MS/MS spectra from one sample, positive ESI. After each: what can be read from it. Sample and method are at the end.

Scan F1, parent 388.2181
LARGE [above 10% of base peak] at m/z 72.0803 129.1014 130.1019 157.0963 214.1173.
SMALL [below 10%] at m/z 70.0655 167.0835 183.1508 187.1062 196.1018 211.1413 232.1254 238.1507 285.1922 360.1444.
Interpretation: C16H30N5O6+; most likely C16H29N5O6 as [M+H]+. No structure assigned. Likely class: Polypeptides. It comes off at 1.3 min.
Annotated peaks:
- 72.0803 C4H10N+
- 129.1014 C6H13N2O+
- 157.0963 C7H13N2O2+
- 214.1173 C9H16N3O3+ (loss of C7H14N2O3)

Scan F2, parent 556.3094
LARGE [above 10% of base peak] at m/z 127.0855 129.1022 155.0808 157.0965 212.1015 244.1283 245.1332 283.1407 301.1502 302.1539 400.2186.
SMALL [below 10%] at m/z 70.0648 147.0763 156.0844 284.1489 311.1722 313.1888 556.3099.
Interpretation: C24H42N7O8+; most likely C24H41N7O8 as [M+H]+. No structure assigned. Likely class: Polypeptides. It comes off at 2.7 min.
Annotated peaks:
- 70.0648 C4H8N+
- 127.0855 C6H11N2O+
- 129.1022 C6H13N2O+
- 147.0763 C5H11N2O3+
- 155.0808 C7H11N2O2+
- 157.0965 C7H13N2O2+
- 212.1015 C9H14N3O3+
- 244.1283 C10H18N3O4+
- 301.1502 C12H21N4O5+
- 400.2186 C17H30N5O6+ (loss of C7H12N2O2)
- 556.3099 C24H42N7O8+ precursor

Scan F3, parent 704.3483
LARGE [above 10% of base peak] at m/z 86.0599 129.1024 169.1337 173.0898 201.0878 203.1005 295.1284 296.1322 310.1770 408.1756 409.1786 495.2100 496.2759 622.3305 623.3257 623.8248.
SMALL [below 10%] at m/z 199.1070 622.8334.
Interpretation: C36H44F2N9O4+ fits the precursor and fragments; [M+H]+ of C36H43F2N9O4. Structure not assigned. It comes off at 2.8 min.
Annotated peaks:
- 86.0599 C4H8NO+
- 129.1024 C6H13N2O+
- 169.1337 C9H17N2O+
- 199.1070 C9H15N2O3+

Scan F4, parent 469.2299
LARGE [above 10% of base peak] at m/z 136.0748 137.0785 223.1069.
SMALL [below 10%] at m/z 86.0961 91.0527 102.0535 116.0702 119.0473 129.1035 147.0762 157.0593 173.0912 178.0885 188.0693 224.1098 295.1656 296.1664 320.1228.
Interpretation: C21H33N4O8+; most likely C21H32N4O8 as [M+H]+. No structure assigned. Likely class: Polypeptides. It comes off at 3.0 min.
Annotated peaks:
- 136.0748 C8H10NO+
- 147.0762 C5H11N2O3+
- 157.0593 C6H9N2O3+
- 223.1069 C11H15N2O3+

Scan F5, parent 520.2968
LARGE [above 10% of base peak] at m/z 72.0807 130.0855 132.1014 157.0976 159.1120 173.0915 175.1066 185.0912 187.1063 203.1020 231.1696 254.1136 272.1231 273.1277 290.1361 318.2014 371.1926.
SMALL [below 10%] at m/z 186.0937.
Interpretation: C22H42N5O9+; most likely C22H41N5O9 as [M+H]+. No structure assigned. Likely class: Carboxylic acids and derivatives. It comes off at 3.0 min.
Annotated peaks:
- 72.0807 C4H10N+
- 130.0855 C6H12NO2+
- 132.1014 C6H14NO2+
- 159.1120 C7H15N2O2+
- 173.0915 C7H13N2O3+
- 175.1066 C7H15N2O3+
- 185.0912 C8H13N2O3+
- 187.1063 C8H15N2O3+
- 203.1020 C8H15N2O4+
- 231.1696 C11H23N2O3+
- 254.1136 C11H16N3O4+
- 272.1231 C11H18N3O5+
- 318.2014 C14H28N3O5+

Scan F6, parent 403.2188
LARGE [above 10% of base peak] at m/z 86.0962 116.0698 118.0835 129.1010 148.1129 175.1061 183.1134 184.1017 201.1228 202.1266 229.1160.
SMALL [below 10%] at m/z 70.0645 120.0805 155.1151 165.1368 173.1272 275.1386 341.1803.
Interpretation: C17H31N4O7+; most likely C17H30N4O7 as [M+H]+. No structure assigned. Likely class: Polypeptides. It comes off at 3.0 min.
Structure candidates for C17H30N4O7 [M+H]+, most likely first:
- CC(C)CC(NC(=O)C(N)CC(=O)O)C(=O)NCC(=O)NC(C(=O)O)C(C)C (in silico) (0.05)
- CCC(C)C(NC(=O)C(N)CC(=O)O)C(=O)NCC(=O)NC(C(=O)O)C(C)C (in silico) (0.05)
- something else (0.90)
Annotated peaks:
- 70.0645 C4H8N+
- 86.0962 C5H12N+
- 116.0698 C5H10NO2+
- 120.0805 C8H10N+
- 129.1010 C6H13N2O+
- 173.1272 C8H17N2O2+
- 175.1061 C7H15N2O3+
- 201.1228 C9H17N2O3+
- 275.1386 C15H19N2O3+ (loss of C2H12N2O4)
- 341.1803 C15H25N4O5+ (loss of C2H6O2)

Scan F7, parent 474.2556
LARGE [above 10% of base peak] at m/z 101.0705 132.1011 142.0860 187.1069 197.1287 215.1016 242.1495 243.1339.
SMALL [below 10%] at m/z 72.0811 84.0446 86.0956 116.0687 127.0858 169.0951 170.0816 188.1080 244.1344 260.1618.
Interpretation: C20H36N5O8+; most likely C20H35N5O8 as [M+H]+. No structure assigned. It comes off at 3.0 min.
Annotated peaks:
- 72.0811 C4H10N+
- 84.0446 C4H6NO+
- 86.0956 C5H12N+
- 101.0705 C4H9N2O+
- 127.0858 C6H11N2O+
- 132.1011 C6H14NO2+
- 142.0860 C7H12NO2+
- 187.1069 C8H15N2O3+
- 197.1287 C10H17N2O2+
- 215.1016 C9H15N2O4+
- 242.1495 C11H20N3O3+
- 243.1339 C11H19N2O4+

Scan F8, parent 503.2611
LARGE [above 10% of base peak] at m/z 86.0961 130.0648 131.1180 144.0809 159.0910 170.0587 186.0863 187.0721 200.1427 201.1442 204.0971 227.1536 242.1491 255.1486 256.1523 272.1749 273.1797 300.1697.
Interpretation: C24H35N6O6+; most likely C24H34N6O6 as [M+H]+. No structure assigned. Likely class: Polypeptides. It comes off at 3.1 min.
Structure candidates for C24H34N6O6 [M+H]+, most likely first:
- CC(C)CC(NC(=O)C(N)Cc1c[nH]c2ccccc12)C(=O)NC(CCC(N)=O)C(=O)NCC(=O)O (in silico) (0.14)
- CCC(C)C(NC(=O)C(N)Cc1c[nH]c2ccccc12)C(=O)NC(CCC(N)=O)C(=O)NCC(=O)O (in silico) (0.05)
- something else (0.81)
Annotated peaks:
- 86.0961 C5H12N+
- 130.0648 C9H8N+
- 131.1180 C6H15N2O+
- 144.0809 C10H10N+
- 159.0910 C10H11N2+
- 170.0587 C11H8NO+
- 186.0863 C7H12N3O3+
- 187.0721 C8H7N6+
- 200.1427 C14H18N+
- 204.0971 C7H14N3O4+
- 227.1536 C15H19N2+
- 242.1491 C11H20N3O3+
- 255.1486 C16H19N2O+
- 272.1749 C16H22N3O+
- 300.1697 C17H22N3O2+

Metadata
Source: Acinonyx jubatus
Acquired on: maXis
Method: C18 positive ESI maXis
Material: feces
Health: healthy
Time: DAY 66
Title: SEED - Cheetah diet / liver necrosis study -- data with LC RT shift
